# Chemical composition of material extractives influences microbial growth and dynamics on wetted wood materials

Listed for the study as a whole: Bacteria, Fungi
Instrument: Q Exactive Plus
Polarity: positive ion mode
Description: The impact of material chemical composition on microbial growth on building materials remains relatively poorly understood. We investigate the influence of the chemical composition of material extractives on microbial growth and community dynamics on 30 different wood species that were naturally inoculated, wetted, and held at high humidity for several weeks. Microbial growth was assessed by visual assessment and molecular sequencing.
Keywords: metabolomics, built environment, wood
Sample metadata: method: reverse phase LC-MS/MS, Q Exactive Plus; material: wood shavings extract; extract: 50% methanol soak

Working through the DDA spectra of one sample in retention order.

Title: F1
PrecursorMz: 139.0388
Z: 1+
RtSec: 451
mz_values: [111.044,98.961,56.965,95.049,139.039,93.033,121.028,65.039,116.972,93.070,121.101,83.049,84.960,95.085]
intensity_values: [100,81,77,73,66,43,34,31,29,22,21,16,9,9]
assignment: ["C6H7O2+ loss of CO",null,null,"C6H7O+ loss of CO2","C7H7O3+ precursor","C6H5O+ loss of CH2O2","C7H5O2+ loss of H2O","C5H5+ loss of C2H2O3",null,null,null,"C5H7O+ loss of C2O2",null,null]
Assignment: Ion formula C7H7O3+; adduct and structure open. Possibly formed in the source. (p = 1.00)

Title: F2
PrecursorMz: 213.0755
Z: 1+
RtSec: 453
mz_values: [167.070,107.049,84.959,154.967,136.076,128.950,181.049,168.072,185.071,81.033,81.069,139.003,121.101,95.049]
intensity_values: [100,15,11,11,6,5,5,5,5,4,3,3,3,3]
assignment: ["C9H11O3+ loss of CH2O2","C7H7O+",null,null,null,null,"C9H9O4+ loss of CH4O",null,null,null,null,null,null,null]
Assignment: C10H13O5+; most likely C10H12O5 as [M+H]+. No structure assigned. (p = 0.96).
Structure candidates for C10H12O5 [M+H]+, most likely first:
  Danielone, COc1cc(C(=O)CO)cc(OC)c1O 15%
  COc1cc(CC(=O)O)cc(OC)c1O 4%
  other 81%

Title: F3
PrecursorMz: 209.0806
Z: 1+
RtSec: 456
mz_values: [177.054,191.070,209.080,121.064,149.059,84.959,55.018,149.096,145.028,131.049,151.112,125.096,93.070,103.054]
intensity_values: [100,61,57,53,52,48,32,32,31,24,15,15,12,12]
assignment: ["C10H9O3+ loss of CH4O","C11H11O3+ loss of H2O","C11H13O4+ precursor","C8H9O+ loss of C3H4O3","C9H9O2+ loss of C2H4O2",null,"C3H3O+",null,"C9H5O2+ loss of C2H8O2","C9H7O+ loss of C2H6O3",null,null,"C7H9+","C8H7+"]
Assignment: Tentative: Sinapaldehyde (C11H12O4, [M+H]+), COc1cc(C=CC=O)cc(OC)c1O, or a close isomer.

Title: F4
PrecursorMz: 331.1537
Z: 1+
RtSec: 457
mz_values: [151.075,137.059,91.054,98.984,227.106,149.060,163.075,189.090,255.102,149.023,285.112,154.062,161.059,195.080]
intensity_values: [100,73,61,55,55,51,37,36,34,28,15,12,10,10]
assignment: ["C9H11O2+","C8H9O2+","C7H7+",null,"C15H15O2+","C9H9O2+","C10H11O2+","C12H13O2+","C16H15O3+ loss of C3H8O2","C8H5O3+","C17H17O4+ loss of C2H6O","C8H10O3+•","C10H9O2+","C14H11O+"]
Assignment: Ion formula C19H23O5+; adduct and structure open. (p = 1.00)

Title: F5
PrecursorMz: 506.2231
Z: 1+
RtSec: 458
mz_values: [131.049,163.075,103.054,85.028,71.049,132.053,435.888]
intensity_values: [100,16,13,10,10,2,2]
assignment: ["C9H7O+","C10H11O2+","C8H7+","C4H5O2+","C4H7O+",null,null]
Assignment: C22H36NO12+; most likely C22H32O12 as [M+NH4]+. No structure assigned. (p = 0.98).
Structure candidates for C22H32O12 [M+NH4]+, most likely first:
  COc1cc(C=CCO)ccc1OC1OC(COC2OC(C)C(O)C(O)C2O)C(O)C(O)C1O 19%
  other 81%

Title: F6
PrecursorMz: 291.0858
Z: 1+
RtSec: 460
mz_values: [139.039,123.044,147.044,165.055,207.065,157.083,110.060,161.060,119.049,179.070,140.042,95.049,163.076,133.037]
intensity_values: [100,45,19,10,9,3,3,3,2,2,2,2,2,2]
assignment: ["C7H7O3+","C7H7O2+","C9H7O2+","C9H9O3+","C11H11O4+ loss of C4H4O2",null,null,"C10H9O2+","C8H7O+","C10H11O3+",null,"C6H7O+",null,null]
Assignment: Neutral formula C15H14O6 ([M+H]+); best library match epicatechin, SMILES Oc1cc(O)c2c(c1)OC(c1ccc(O)c(O)c1)C(O)C2. The spectrum does not separate it from 3`,4,4`,5,7-Pentahydroxyflavan (Oc1cc(O)c2c(c1)OC(c1ccc(O)c(O)c1)CC2O).

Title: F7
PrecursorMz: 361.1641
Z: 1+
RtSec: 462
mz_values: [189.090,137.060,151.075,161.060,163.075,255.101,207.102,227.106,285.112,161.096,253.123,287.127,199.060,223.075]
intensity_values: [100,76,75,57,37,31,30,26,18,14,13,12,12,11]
assignment: ["C12H13O2+","C8H9O2+","C9H11O2+","C10H9O2+","C10H11O2+","C16H15O3+","C12H15O3+","C15H15O2+","C17H17O4+ loss of C3H8O2","C11H13O+","C17H17O2+","C17H19O4+ loss of C3H6O2","C9H11O5+",null]
Assignment: Ion formula C20H25O6+; adduct and structure open. (p = 1.00)

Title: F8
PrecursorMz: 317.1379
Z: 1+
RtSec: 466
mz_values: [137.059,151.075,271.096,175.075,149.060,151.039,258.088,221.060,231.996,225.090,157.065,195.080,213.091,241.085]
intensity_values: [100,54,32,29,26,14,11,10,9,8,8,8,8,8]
assignment: ["C8H9O2+","C9H11O2+","C16H15O4+ loss of C2H6O","C11H11O2+","C9H9O2+","C8H7O3+","C15H14O4+•","C15H9O2+ loss of C3H12O3",null,"C15H13O2+ loss of C3H8O3","C11H9O+","C14H11O+","C14H13O2+","C15H13O3+ loss of C3H8O2"]
Assignment: C18H21O5+; most likely C18H20O5 as [M+H]+. No structure assigned. (p = 0.92)

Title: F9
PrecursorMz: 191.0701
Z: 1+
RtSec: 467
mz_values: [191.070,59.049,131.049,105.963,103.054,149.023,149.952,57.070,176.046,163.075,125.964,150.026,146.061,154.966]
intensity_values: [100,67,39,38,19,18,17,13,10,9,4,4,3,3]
assignment: ["C11H11O3+ precursor","C3H7O+","C9H7O+ loss of C2H4O2",null,"C8H7+ loss of C3H4O3","C8H5O3+ loss of C3H6",null,null,"C10H8O3+•","C10H11O2+ loss of CO",null,null,null,null]
Assignment: Ion formula C11H11O3+; adduct and structure open. (p = 0.97)

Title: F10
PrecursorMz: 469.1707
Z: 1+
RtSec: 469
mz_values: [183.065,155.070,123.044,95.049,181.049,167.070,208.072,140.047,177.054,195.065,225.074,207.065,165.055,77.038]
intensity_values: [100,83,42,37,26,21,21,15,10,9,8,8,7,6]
assignment: ["C9H11O4+","C8H11O3+","C7H7O2+","C6H7O+","C9H9O4+","C9H11O3+","C11H12O4+•","C7H8O3+•","C10H9O3+","C10H11O4+","C11H13O5+","C11H11O4+","C9H9O3+","C6H5+"]
Assignment: Ion formula C22H29O11+; adduct and structure open. (p = 0.98)

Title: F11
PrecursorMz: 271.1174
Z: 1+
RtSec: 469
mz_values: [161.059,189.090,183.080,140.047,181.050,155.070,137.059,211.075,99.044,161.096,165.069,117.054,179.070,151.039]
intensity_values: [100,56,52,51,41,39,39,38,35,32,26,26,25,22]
assignment: ["C10H9O2+","C12H13O2+ loss of CH6O4",null,"C7H8O3+•","C9H9O4+ loss of C4H10O2","C8H11O3+","C8H9O2+",null,"C5H7O2+","C11H13O+",null,"C5H9O3+","C10H11O3+ loss of C3H8O3","C8H7O3+"]
Assignment: C13H19O6+; most likely C13H18O6 as [M+H]+. No structure assigned. (p = 0.77)

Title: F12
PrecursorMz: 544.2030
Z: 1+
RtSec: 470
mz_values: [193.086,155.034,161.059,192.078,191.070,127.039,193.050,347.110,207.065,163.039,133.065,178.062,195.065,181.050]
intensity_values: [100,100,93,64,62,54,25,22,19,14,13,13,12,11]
assignment: ["C11H13O3+","C7H7O4+","C10H9O2+","C11H12O3+•","C11H11O3+","C6H7O3+","C10H9O4+","C18H19O7+","C11H11O4+","C9H7O3+","C9H9O+","C10H10O3+•","C10H11O4+","C9H9O4+"]
Assignment: C24H34NO13+; most likely C24H30O13 as [M+NH4]+. No structure assigned. (p = 1.00)

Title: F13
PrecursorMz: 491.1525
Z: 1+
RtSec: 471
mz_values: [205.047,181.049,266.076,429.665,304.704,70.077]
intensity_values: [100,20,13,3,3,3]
assignment: ["C9H10NaO4+","C9H9O4+","C11H15NaO6+•",null,null,null]
Assignment: C22H28NaO11+; most likely C22H28O11 as [M+Na]+. No structure assigned. (p = 0.94).
Structure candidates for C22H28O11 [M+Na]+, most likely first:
  COc1cc(C(=O)C(CO)Oc2c(OC)cc(C(O)C(O)CO)cc2OC)cc(OC)c1O (in silico) 19%
  other 81%

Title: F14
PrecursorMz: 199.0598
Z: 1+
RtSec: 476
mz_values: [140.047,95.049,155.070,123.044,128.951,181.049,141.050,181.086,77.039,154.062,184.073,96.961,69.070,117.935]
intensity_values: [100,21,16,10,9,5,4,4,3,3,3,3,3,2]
assignment: ["C7H8O3+•","C6H7O+","C8H11O3+ loss of CO2","C7H7O2+ loss of C2H4O3",null,"C9H9O4+ loss of H2O",null,null,null,null,null,null,null,null]
Assignment: Putatively Syringic acid (C9H10O5, [M+H]+): COc1cc(C(=O)O)cc(OC)c1O

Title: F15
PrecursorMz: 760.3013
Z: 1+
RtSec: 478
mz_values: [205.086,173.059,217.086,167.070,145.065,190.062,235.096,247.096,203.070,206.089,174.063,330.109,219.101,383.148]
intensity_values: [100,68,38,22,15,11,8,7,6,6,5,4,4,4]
assignment: ["C12H13O3+","C11H9O2+","C13H13O3+","C9H11O3+",null,"C11H10O3+•","C13H15O4+","C14H15O4+","C12H11O3+",null,null,null,"C13H15O3+","C22H23O6+"]
Assignment: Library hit: Eleutheroside E; C34H46O18; [M+NH4]+; COc1cc(C2OCC3C(c4cc(OC)c(OC5OC(CO)C(O)C(O)C5O)c(OC)c4)OCC23)cc(OC)c1OC1OC(CO)C(O)C(O)C1O. Isomers are not excluded.

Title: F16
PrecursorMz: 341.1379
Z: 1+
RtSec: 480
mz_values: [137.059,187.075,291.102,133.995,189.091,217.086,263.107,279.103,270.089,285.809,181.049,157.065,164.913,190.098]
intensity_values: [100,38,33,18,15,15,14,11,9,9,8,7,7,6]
assignment: ["C8H9O2+","C12H11O2+","C19H15O3+ loss of CH6O2",null,"C12H13O2+","C13H13O3+","C18H15O2+ loss of C2H6O3","C18H15O3+ loss of C2H6O2",null,null,"C9H9O4+","C11H9O+",null,null]
Assignment: Ion formula C20H21O5+; adduct and structure open. (p = 1.00)

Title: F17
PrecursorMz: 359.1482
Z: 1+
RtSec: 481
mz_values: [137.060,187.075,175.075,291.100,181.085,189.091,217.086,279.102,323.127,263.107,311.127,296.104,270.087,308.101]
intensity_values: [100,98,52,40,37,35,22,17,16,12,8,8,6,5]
assignment: ["C8H9O2+","C12H11O2+","C11H11O2+","C19H15O3+ loss of CH8O3",null,"C12H13O2+","C13H13O3+","C18H15O3+ loss of C2H8O3","C20H19O4+ loss of 2 H2O","C18H15O2+ loss of C2H8O4","C19H19O4+ loss of CH4O2",null,null,null]
Assignment: Level 3: C20H22O6 | [M+H]+ | pinoresinol or isomer | COc1cc(C2OCC3C(c4ccc(O)c(OC)c4)OCC23)ccc1O

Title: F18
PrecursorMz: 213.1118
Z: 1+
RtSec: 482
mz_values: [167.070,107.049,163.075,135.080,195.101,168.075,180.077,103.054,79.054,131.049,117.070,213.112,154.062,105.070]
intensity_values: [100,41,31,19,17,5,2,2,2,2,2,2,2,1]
assignment: ["C9H11O3+ loss of C2H6O","C7H7O+","C10H11O2+ loss of CH6O2","C9H11O+ loss of C2H6O3","C11H15O3+ loss of H2O",null,null,null,null,null,null,"C11H17O4+ precursor",null,null]
Assignment: Ion formula C11H17O4+; adduct and structure open. Class: Phenols. (p = 1.00)

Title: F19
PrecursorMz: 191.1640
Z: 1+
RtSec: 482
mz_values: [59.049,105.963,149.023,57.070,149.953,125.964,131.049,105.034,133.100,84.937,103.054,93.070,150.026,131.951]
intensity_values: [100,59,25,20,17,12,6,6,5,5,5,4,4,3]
assignment: ["C3H7O+",null,null,"C4H9+",null,null,null,null,null,null,null,"C7H9+ loss of C3H14O3",null,null]
Assignment: C10H23O3+; most likely C10H22O3 as [M+H]+. No structure assigned. (p = 0.91).
Structure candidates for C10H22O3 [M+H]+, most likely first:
  1-(1-butoxypropan-2-yloxy)propan-2-ol, CCCCOCC(C)OCC(C)O 20%
  2-(2-butoxypropoxy)propan-1-ol, CCCCOC(C)COC(C)CO 4%
  other 76%

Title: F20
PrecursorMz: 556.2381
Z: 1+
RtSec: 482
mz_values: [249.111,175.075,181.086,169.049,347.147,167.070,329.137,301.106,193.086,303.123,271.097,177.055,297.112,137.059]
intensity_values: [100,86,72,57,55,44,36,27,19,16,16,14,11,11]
assignment: ["C14H17O4+","C11H11O2+","C10H13O3+","C8H9O4+","C19H23O6+","C9H11O3+","C19H21O5+","C17H17O5+","C11H13O3+","C17H19O5+","C16H15O4+","C10H9O3+","C18H17O4+","C8H9O2+"]
Assignment: C26H38NO12+; most likely C26H34O12 as [M+NH4]+. No structure assigned. Class: 2-arylbenzofuran flavonoids. (p = 0.93)

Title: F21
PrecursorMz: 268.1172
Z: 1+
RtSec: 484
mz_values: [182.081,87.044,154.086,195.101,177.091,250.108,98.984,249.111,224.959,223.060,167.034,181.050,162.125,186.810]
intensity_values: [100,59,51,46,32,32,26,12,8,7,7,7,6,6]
assignment: ["C9H12NO3+ loss of C4H6O2","C4H7O2+","C8H12NO2+","C11H15O3+ loss of C2H3NO2","C11H13O2+ loss of C2H5NO3","C13H16NO4+ loss of H2O",null,null,null,"C11H11O5+ loss of C2H7N","C8H7O4+","C9H9O4+ loss of C4H9NO",null,null]
Assignment: C13H18NO5+; most likely C13H17NO5 as [M+H]+. No structure assigned. (p = 0.96).
Structure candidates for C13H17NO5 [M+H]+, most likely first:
  O=C(CCCO)NC(Cc1ccc(O)cc1)C(=O)O 10%
  5-[2-(3,4-dihydroxyphenyl)ethylamino]-5-oxopentanoic acid, O=C(O)CCCC(=O)NCCc1ccc(O)c(O)c1 (in silico) 5%
  other 85%

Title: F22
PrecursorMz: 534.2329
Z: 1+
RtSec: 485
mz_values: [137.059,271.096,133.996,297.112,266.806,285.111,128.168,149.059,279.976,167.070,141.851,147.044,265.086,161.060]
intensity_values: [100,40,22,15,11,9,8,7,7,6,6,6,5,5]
assignment: ["C8H9O2+","C16H15O4+",null,"C18H17O4+",null,"C17H17O4+",null,"C9H9O2+",null,"C9H11O3+",null,"C9H7O2+","C17H13O3+","C10H9O2+"]
Assignment: C27H36NO10+; most likely C27H32O10 as [M+NH4]+. No structure assigned. (p = 0.94).
Structure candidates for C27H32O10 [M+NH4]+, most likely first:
  COc1cc(C(O)C(CO)Oc2ccc(C(O)C(CO)c3ccc(O)c(OC)c3)cc2OC)ccc1O 44%
  COc1cc(C(O)C(CO)Oc2ccc(C(O)C(CO)Oc3ccccc3OC)cc2OC)ccc1O 6%
  other 50%

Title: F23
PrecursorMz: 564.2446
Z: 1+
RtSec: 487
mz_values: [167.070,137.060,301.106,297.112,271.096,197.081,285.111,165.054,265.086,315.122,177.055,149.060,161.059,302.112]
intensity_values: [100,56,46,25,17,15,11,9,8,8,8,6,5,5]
assignment: ["C9H11O3+","C8H9O2+","C17H17O5+","C18H17O4+","C16H15O4+","C10H13O4+","C17H17O4+","C9H9O3+","C17H13O3+","C18H19O5+","C10H9O3+","C9H9O2+","C10H9O2+",null]
Assignment: C28H38NO11+; most likely C28H34O11 as [M+NH4]+. No structure assigned. (p = 0.97)

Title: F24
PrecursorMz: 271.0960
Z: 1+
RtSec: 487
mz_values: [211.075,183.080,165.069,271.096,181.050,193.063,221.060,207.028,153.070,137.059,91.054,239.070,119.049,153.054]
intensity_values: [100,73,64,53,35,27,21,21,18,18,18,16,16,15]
assignment: ["C14H11O2+ loss of C2H4O2","C13H11O+ loss of C3H4O3","C13H9+","C16H15O4+ precursor","C9H9O4+ loss of C7H6","C14H9O+ loss of C2H6O3","C15H9O2+ loss of CH6O2",null,"C12H9+","C8H9O2+","C7H7+","C15H11O3+ loss of CH4O","C8H7O+","C8H9O3+"]
Assignment: Ion formula C16H15O4+; adduct and structure open. Class: Stilbenes. Possibly formed in the source. (p = 1.00)

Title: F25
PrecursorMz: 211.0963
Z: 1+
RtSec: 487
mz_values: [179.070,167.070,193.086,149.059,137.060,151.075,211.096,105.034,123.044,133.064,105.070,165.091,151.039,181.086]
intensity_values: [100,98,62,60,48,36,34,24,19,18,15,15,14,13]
assignment: ["C10H11O3+ loss of CH4O","C9H11O3+ loss of C2H4O","C11H13O3+ loss of H2O","C9H9O2+ loss of C2H6O2","C8H9O2+ loss of C3H6O2","C9H11O2+ loss of C2H4O2","C11H15O4+ precursor","C7H5O+","C7H7O2+ loss of C4H8O2","C9H9O+ loss of C2H6O3","C8H9+","C10H13O2+ loss of CH2O2","C8H7O3+ loss of C3H8O","C10H13O3+ loss of CH2O"]
Assignment: Ion formula C11H15O4+; adduct and structure open. (p = 1.00)

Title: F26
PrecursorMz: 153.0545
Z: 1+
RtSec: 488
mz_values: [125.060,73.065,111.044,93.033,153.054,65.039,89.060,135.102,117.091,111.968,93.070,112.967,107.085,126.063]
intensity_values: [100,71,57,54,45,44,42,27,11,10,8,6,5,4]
assignment: ["C7H9O2+ loss of CO",null,"C6H7O2+ loss of C2H2O","C6H5O+ loss of C2H4O2","C8H9O3+ precursor","C5H5+ loss of C3H4O3",null,null,null,null,null,null,null,null]
Assignment: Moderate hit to Vanillin, COc1cc(C=O)ccc1O; C8H8O3 as [M+H]+. The formula is firmer than the structure. Could also be 3-Methylsalicylic acid (Cc1cccc(C(=O)O)c1O).

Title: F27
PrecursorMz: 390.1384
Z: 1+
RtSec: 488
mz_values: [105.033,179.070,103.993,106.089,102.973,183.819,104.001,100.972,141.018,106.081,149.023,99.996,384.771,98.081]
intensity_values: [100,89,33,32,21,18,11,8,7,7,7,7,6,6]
assignment: ["C7H5O+","C10H11O3+",null,null,null,null,null,null,"C6H5O4+",null,"C8H5O3+",null,null,null]
Assignment: Ion formula C16H24NO10+; adduct and structure open. (p = 0.95)

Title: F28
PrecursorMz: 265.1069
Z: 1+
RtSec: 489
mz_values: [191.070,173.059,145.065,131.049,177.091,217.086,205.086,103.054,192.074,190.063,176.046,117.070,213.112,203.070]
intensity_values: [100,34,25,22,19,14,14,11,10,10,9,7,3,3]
assignment: ["C11H11O3+ loss of C3H6O2","C11H9O2+ loss of C3H8O3","C10H9O+","C9H7O+","C11H13O2+ loss of C3H4O3","C13H13O3+ loss of CH4O2","C12H13O3+ loss of C2H4O2","C8H7+",null,null,null,"C9H9+",null,null]
Assignment: Ion formula C14H17O5+; adduct and structure open. (p = 0.99).
Structure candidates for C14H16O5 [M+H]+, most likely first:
  COC(=O)C=CC=Cc1cc(OC)c(O)c(OC)c1 20%
  [2,6-dimethoxy-4-[(E)-3-oxobut-1-enyl]phenyl] acetate, COc1cc(C=CC(C)=O)cc(OC)c1OC(C)=O 10%
  other 70%

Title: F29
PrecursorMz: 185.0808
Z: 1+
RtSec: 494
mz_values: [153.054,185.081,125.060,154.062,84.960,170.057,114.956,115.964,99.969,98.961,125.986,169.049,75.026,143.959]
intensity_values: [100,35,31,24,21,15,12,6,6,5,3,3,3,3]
assignment: ["C8H9O3+ loss of CH4O","C9H13O4+ precursor","C7H9O2+ loss of C2H4O2","C8H10O3+•",null,"C8H10O4+•",null,null,null,null,null,null,null,null]
Assignment: C9H13O4+; most likely C9H12O4 as [M+H]+. No structure assigned. (p = 0.97)

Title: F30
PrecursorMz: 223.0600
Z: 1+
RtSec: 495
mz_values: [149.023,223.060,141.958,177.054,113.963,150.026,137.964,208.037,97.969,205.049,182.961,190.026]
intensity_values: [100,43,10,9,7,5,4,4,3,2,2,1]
assignment: ["C8H5O3+ loss of C3H6O2","C11H11O5+ precursor",null,"C10H9O3+ loss of CH2O2",null,null,null,null,null,null,null,null]
Assignment: C11H11O5+; most likely C11H10O5 as [M+H]+. No structure assigned. (p = 0.94).
Structure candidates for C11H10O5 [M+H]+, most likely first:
  ethyl 2-(1,3-benzodioxol-5-yl)-2-oxoacetate, CCOC(=O)C(=O)c1ccc2c(c1)OCO2 5%
  2-(2-oxopropoxycarbonyl)benzoic acid, CC(=O)COC(=O)c1ccccc1C(=O)O 4%
  2-(oxiran-2-ylmethoxycarbonyl)benzoic acid, O=C(O)c1ccccc1C(=O)OCC1CO1 3%
  other 88%

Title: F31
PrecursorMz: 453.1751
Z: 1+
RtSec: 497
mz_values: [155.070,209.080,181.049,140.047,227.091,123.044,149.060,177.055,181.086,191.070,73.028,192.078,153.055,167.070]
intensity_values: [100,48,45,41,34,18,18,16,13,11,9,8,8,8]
assignment: ["C8H11O3+","C11H13O4+","C9H9O4+","C7H8O3+•","C11H15O5+","C7H7O2+","C9H9O2+","C10H9O3+","C10H13O3+","C11H11O3+","C3H5O2+",null,"C8H9O3+","C9H11O3+"]
Assignment: Ion formula C22H29O10+; adduct and structure open. Class: Organooxygen compounds. (p = 1.00)

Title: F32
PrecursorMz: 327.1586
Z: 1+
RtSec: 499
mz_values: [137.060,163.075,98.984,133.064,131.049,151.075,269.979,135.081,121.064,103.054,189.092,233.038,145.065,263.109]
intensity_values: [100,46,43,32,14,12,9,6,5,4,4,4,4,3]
assignment: ["C8H9O2+","C10H11O2+",null,"C9H9O+","C9H7O+","C9H11O2+",null,"C9H11O+","C8H9O+",null,null,null,null,null]
Assignment: Ion formula C20H23O4+; adduct and structure open. (p = 1.00).
Structure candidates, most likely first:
  Secoisolariciresinol, COc1cc(CC(CO)C(CO)Cc2ccc(O)c(OC)c2)ccc1O as [M+H-2H2O]+ 30%
  CC=Cc1cc(OC)c2c(c1)C(C)C(c1ccc(O)c(OC)c1)O2 as [M+H]+ 5%
  other 65%

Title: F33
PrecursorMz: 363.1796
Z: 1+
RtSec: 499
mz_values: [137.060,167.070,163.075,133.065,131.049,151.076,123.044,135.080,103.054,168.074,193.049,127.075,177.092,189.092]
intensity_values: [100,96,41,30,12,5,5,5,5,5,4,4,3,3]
assignment: ["C8H9O2+","C9H11O3+","C10H11O2+","C9H9O+","C9H7O+","C9H11O2+","C7H7O2+","C9H11O+","C8H7+",null,"C10H9O4+","C7H11O2+",null,null]
Assignment: C20H27O6+; most likely C20H26O6 as [M+H]+. No structure assigned. (p = 0.98).
Structure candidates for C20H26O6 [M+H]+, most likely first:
  Secoisolariciresinol, COc1cc(CC(CO)C(CO)Cc2ccc(O)c(OC)c2)ccc1O 17%
  Ligraminol E, COc1cc(CC(CO)Oc2ccc(CCCO)cc2OC)ccc1O 6%
  other 77%
